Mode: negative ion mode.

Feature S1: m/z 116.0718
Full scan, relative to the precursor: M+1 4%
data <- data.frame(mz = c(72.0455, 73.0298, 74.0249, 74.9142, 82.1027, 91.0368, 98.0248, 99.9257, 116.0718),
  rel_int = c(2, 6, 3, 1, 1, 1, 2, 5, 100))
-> Composition C5H10NO2-; not identified further. Class: Carboxylic acids and derivatives. Estimated probability 1.00. Elutes at 4 s. Collision energy 40.
Peak formulas, by exact mass: 72.0455 C3H6NO- (loss of C2H4O); 73.0298 C3H5O2- (loss of C2H5N); 74.0249 C2H4NO2- (loss of C3H6); 116.0718 precursor

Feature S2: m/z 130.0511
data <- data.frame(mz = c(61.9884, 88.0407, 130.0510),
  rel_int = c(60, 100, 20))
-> Composition C5H8NO3-; not identified further. Estimated probability 0.98. Elutes at 7 s. Collision energy 40.
Peak formulas, by exact mass: 88.0407 C3H6NO2- (loss of C2H2O); 130.0510 precursor

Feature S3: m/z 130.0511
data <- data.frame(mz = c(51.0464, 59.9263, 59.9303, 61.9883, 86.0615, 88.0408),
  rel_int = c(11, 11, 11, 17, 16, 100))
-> Composition C5H8NO3-; not identified further. Estimated probability 0.99. Elutes at 30 s. Collision energy 40.
Peak formulas, by exact mass: 86.0615 C4H8NO- (loss of CO2); 88.0408 C3H6NO2- (loss of C2H2O)

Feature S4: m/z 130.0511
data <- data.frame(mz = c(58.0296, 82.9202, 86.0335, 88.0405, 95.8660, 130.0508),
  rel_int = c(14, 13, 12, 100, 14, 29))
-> Composition C5H8NO3-; not identified further. Estimated probability 0.94. Elutes at 86 s. Collision energy 40.
Peak formulas, by exact mass: 58.0296 C2H4NO- (loss of C3H4O2); 88.0405 C3H6NO2- (loss of C2H2O); 130.0508 precursor

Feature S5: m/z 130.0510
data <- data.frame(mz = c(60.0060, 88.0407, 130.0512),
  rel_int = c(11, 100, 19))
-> Composition C5H8NO3-; not identified further. Estimated probability 0.99. Elutes at 108 s. Collision energy 40.
Peak formulas, by exact mass: 88.0407 C3H6NO2- (loss of C2H2O); 130.0512 precursor

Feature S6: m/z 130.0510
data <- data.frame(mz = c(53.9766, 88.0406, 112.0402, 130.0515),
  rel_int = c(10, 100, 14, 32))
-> Composition C5H8NO3-; not identified further. Estimated probability 0.99. Elutes at 129 s. Collision energy 40.
Peak formulas, by exact mass: 88.0406 C3H6NO2- (loss of C2H2O); 112.0402 C5H6NO2- (loss of H2O); 130.0515 precursor

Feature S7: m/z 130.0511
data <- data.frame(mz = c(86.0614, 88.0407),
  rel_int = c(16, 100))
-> Composition C5H8NO3-; not identified further. Estimated probability 1.00. Elutes at 140 s. Collision energy 40.
Peak formulas, by exact mass: 86.0614 C4H8NO- (loss of CO2); 88.0407 C3H6NO2- (loss of C2H2O)

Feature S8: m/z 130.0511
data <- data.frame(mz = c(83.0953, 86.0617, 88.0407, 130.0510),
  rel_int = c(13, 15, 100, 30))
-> Composition C5H8NO3-; not identified further. Estimated probability 1.00. Elutes at 151 s. Collision energy 40.
Peak formulas, by exact mass: 86.0617 C4H8NO- (loss of CO2); 88.0407 C3H6NO2- (loss of C2H2O); 130.0510 precursor

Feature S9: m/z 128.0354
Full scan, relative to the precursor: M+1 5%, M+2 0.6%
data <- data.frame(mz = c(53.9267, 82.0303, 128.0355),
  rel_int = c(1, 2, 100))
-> Composition C5H6NO3-; not identified further. Estimated probability 0.99. Elutes at 154 s. Collision energy 40.
Peak formulas, by exact mass: 82.0303 C4H4NO- (loss of CH2O2); 128.0355 precursor

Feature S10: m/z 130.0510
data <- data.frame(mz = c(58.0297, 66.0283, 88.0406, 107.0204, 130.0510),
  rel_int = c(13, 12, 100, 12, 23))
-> Composition C5H8NO3-; not identified further. Estimated probability 0.99. Elutes at 172 s. Collision energy 40.
Peak formulas, by exact mass: 58.0297 C2H4NO- (loss of C3H4O2); 88.0406 C3H6NO2- (loss of C2H2O); 130.0510 precursor

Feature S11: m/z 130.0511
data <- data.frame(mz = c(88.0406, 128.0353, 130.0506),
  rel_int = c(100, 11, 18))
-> Composition C5H8NO3-; not identified further. Estimated probability 1.00. Elutes at 183 s. Collision energy 40.
Peak formulas, by exact mass: 88.0406 C3H6NO2- (loss of C2H2O); 130.0506 precursor

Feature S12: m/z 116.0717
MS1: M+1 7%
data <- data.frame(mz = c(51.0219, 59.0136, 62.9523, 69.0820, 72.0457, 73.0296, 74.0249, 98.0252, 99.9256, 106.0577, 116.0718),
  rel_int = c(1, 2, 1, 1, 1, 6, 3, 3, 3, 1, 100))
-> Composition C5H10NO2-; not identified further. Estimated probability 1.00. Elutes at 222 s. Collision energy 40.
Peak formulas, by exact mass: 59.0136 C2H3O2- (loss of C3H7N); 72.0457 C3H6NO- (loss of C2H4O); 73.0296 C3H5O2- (loss of C2H5N); 74.0249 C2H4NO2- (loss of C3H6); 116.0718 precursor

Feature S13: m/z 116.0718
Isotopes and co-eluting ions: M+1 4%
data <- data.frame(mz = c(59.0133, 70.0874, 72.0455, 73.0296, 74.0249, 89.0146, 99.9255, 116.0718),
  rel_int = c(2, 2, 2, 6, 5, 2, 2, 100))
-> Composition C5H10NO2-; not identified further. Class: Carboxylic acids and derivatives. Estimated probability 1.00. Elutes at 232 s. Collision energy 40.
Peak formulas, by exact mass: 59.0133 C2H3O2- (loss of C3H7N); 72.0455 C3H6NO- (loss of C2H4O); 73.0296 C3H5O2- (loss of C2H5N); 74.0249 C2H4NO2- (loss of C3H6); 116.0718 precursor

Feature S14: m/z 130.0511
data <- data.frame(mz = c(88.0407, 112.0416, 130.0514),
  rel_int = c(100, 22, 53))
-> Composition C5H8NO3-; not identified further. Class: Carboxylic acids and derivatives. Estimated probability 0.99. Elutes at 234 s. Collision energy 40.
Peak formulas, by exact mass: 88.0407 C3H6NO2- (loss of C2H2O); 130.0514 precursor

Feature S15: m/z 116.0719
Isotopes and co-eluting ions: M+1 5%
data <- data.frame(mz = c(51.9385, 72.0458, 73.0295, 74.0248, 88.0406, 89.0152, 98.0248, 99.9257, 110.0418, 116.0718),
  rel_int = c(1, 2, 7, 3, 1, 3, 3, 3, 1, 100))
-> Composition C5H10NO2-; not identified further. Estimated probability 1.00. Elutes at 254 s. Collision energy 40.
Peak formulas, by exact mass: 72.0458 C3H6NO- (loss of C2H4O); 73.0295 C3H5O2- (loss of C2H5N); 74.0248 C2H4NO2- (loss of C3H6); 88.0406 C3H6NO2- (loss of C2H4); 116.0718 precursor

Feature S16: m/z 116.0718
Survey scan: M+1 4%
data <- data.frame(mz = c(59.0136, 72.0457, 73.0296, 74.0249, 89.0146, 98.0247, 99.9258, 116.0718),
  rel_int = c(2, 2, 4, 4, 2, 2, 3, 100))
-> Composition C5H10NO2-; not identified further. Estimated probability 1.00. Elutes at 266 s. Collision energy 40.
Peak formulas, by exact mass: 59.0136 C2H3O2- (loss of C3H7N); 72.0457 C3H6NO- (loss of C2H4O); 73.0296 C3H5O2- (loss of C2H5N); 74.0249 C2H4NO2- (loss of C3H6); 116.0718 precursor

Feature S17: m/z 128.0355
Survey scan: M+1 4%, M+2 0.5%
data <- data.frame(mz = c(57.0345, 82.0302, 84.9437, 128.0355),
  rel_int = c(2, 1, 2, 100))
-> Composition C5H6NO3-; not identified further. Estimated probability 0.93. Elutes at 275 s. Collision energy 40.
Peak formulas, by exact mass: 57.0345 C3H5O- (loss of C2HNO2); 82.0302 C4H4NO- (loss of CH2O2); 128.0355 precursor

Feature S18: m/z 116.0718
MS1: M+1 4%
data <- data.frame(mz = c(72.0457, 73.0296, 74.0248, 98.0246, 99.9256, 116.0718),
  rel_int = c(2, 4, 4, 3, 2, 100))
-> Composition C5H10NO2-; not identified further. Class: Carboxylic acids and derivatives. Estimated probability 1.00. Elutes at 278 s. Collision energy 40.
Peak formulas, by exact mass: 72.0457 C3H6NO- (loss of C2H4O); 73.0296 C3H5O2- (loss of C2H5N); 74.0248 C2H4NO2- (loss of C3H6); 116.0718 precursor

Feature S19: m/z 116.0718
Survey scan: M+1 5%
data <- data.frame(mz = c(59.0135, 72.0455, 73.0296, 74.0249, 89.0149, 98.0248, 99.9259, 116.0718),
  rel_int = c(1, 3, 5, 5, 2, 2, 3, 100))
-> Composition C5H10NO2-; not identified further. Estimated probability 1.00. Elutes at 289 s. Collision energy 40.
Peak formulas, by exact mass: 59.0135 C2H3O2- (loss of C3H7N); 72.0455 C3H6NO- (loss of C2H4O); 73.0296 C3H5O2- (loss of C2H5N); 74.0249 C2H4NO2- (loss of C3H6); 116.0718 precursor

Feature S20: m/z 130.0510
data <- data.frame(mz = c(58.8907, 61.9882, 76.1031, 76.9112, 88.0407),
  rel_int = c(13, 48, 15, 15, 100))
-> Composition C5H8NO3-; not identified further. Estimated probability 0.92. Elutes at 292 s. Collision energy 40.
Peak formulas, by exact mass: 88.0407 C3H6NO2- (loss of C2H2O)

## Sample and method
Organism or sample type: Mus musculus
Instrument: Thermo Q Exactive Orbitrap
Study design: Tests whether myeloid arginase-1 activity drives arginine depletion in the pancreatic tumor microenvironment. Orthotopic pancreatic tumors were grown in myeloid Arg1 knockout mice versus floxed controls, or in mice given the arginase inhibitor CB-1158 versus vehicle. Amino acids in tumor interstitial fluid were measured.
Treatment: vehicle (saline, oral gavage)
Time: 2 hours after treatment
Material: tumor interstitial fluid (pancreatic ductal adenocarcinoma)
Run details: chromatography: HILIC; XBridge Amide (100 x 4.6mm,3.5um)
Data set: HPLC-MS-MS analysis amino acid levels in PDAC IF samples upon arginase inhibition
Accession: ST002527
